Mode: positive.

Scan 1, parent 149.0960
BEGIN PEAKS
65.039 0.14 <C5H5+ (loss of C5H8O)>
69.034 0.13 <C4H5O+ (loss of C6H8)>
75.037 0.08
79.055 0.23 <C6H7+ (loss of C4H6O)>
91.054 0.11 <C7H7+ (loss of C3H6O)>
92.012 0.13
93.070 0.41 <C7H9+ (loss of C3H4O)>
107.085 0.10 <C8H11+ (loss of C2H2O)>
111.044 0.10
121.029 0.52
121.065 0.25 <C8H9O+ (loss of C2H4)>
121.101 0.35 <C9H13+ (loss of CO)>
131.085 0.83 <C10H11+ (loss of H2O)>
149.096 1.00 <C10H13O+ (precursor)>
END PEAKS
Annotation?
Ion formula C10H13O+; adduct and structure open. RT = 1228 s

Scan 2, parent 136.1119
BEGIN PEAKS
91.055 0.10 <C7H7+ (loss of C2H7N)>
103.969 0.03
121.089 0.04 <C8H11N+•>
136.112 1.00 <C9H14N+ (precursor)>
END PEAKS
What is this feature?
Ion formula C9H14N+; adduct and structure open. RT = 1262 s

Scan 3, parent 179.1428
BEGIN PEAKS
56.011 0.06
67.055 0.11 <C5H7+>
81.070 0.25 <C6H9+ (loss of C6H10O)>
91.055 0.09 <C7H7+ (loss of C5H12O)>
93.070 0.21 <C7H9+ (loss of C5H10O)>
95.086 0.32 <C7H11+ (loss of C5H8O)>
97.065 0.10 <C6H9O+ (loss of C6H10)>
114.887 0.07
119.085 0.23 <C9H11+ (loss of C3H8O)>
121.101 0.13 <C9H13+ (loss of C3H6O)>
123.081 0.07 <C8H11O+ (loss of C4H8)>
133.101 0.20 <C10H13+ (loss of C2H6O)>
135.117 0.28 <C10H15+ (loss of C2H4O)>
148.193 0.07
155.974 0.14
161.132 0.69 <C12H17+ (loss of H2O)>
172.161 0.08
179.143 1.00 <C12H19O+ (precursor)>
END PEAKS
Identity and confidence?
Ion formula C12H19O+; adduct and structure open. RT = 1302 s

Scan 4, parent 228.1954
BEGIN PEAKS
55.055 0.18 <C4H7+>
67.055 0.33 <C5H7+>
69.071 0.17 <C5H9+>
81.070 0.44 <C6H9+>
83.086 0.35 <C6H11+>
93.070 0.11 <C7H9+>
95.086 1.00 <C7H11+>
97.102 0.22 <C7H13+>
109.101 0.64 <C8H13+>
119.086 0.11 <C9H11+>
123.117 0.08 <C9H15+>
133.101 0.11 <C10H13+ (loss of C3H13NO2)>
137.096 0.10
151.148 0.10 <C11H19+ (loss of C2H7NO2)>
175.148 0.49 <C13H19+ (loss of 2 H2O + NH3)>
193.158 0.34 <C13H21O+ (loss of H2O + NH3)>
211.169 0.11 <C13H23O2+ (loss of NH3)>
228.197 0.20 <C13H26NO2+ (precursor)>
END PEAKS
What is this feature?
Ion formula C13H26NO2+; adduct and structure open. Likely class: Fatty Acyls. RT = 1367 s

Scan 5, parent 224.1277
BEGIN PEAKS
58.066 0.11 <C3H8N+>
60.082 0.08 <C3H10N+>
79.055 0.15 <C6H7+>
93.070 0.31 <C7H9+>
121.065 0.26 <C8H9O+>
155.975 0.27
165.054 0.40 <C9H9O3+ (loss of C3H9N)>
177.956 0.20
200.972 0.24
224.128 1.00 <C12H18NO3+ (precursor)>
END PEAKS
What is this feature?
Ion formula C12H18NO3+; adduct and structure open. RT = 1367 s

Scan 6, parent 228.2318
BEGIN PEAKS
55.055 0.22 <C4H7+>
67.055 0.36 <C5H7+>
69.070 0.24 <C5H9+>
81.070 0.45 <C6H9+>
83.086 0.38 <C6H11+>
93.070 0.09 <C7H9+>
95.086 1.00 <C7H11+>
97.101 0.27 <C7H13+>
109.101 0.61 <C8H13+>
119.086 0.09
133.101 0.18
137.096 0.09
147.117 0.09
151.148 0.15 <C11H19+ (loss of C3H11NO)>
175.148 0.59
193.158 0.36
211.169 0.13
228.232 0.47 <C14H30NO+ (precursor)>
END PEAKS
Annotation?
Ion formula C14H30NO+; adduct and structure open. RT = 1372 s

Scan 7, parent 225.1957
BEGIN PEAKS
61.040 0.05
80.053 0.04
83.086 0.06 <C6H11+ (*C1CCCCC1)>
83.887 0.03
100.113 0.27 <C6H14N+ (*NC1CCCCC1)>
143.117 0.06
201.970 0.04
225.196 1.00 <C13H25N2O+ (precursor)>
END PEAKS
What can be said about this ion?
Dicyclohexylurea, O=C(NC1CCCCC1)NC1CCCCC1; C13H24N2O, [M+H]+. No standard was run. Likely class: Organic carbonic acids and derivatives. RT = 1394 s.
Structure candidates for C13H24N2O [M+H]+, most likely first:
96% Dicyclohexylurea, O=C(NC1CCCCC1)NC1CCCCC1
4% something else

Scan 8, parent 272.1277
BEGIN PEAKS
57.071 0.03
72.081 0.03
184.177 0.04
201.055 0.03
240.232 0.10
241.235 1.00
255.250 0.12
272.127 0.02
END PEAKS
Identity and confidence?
No annotation. RT = 1399 s

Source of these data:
Acquired on: Q Exactive
Material: sewage sludge
Method: iterative inclusion list acquisition
Title: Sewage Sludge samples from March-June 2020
